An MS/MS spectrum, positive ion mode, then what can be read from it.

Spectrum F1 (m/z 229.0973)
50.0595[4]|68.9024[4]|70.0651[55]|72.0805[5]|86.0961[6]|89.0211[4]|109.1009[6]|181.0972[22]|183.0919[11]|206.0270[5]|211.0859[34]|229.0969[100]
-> The ion is C13H13N2O2+. (p = 0.96). RT 5.5 min.
Ranked candidates for C13H12N2O2 [M+H]+: 6,7,8,9-tetrahydrophenazine-1-carboxylic acid, O=C(O)c1cccc2nc3c(nc12)CCCC3 0.18; 1-hydroxy-2-phenyl-1,5,6,7-tetrahydro-4H-benzimidazol-4-one, O=C1CCCc2c1nc(-c1ccccc1)n2O 0.06; something else 0.76

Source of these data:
Organism or sample type: Pseudomonas aeruginosa
Mass spectrometer: Q Exactive
Strain: isolate VVP10
Health: cystic fibrosis clinical isolate
Material: culture
Medium: Lysogeny Broth (LB)
Extract: ethanol
Title: P aeruginosa specialized metabolome
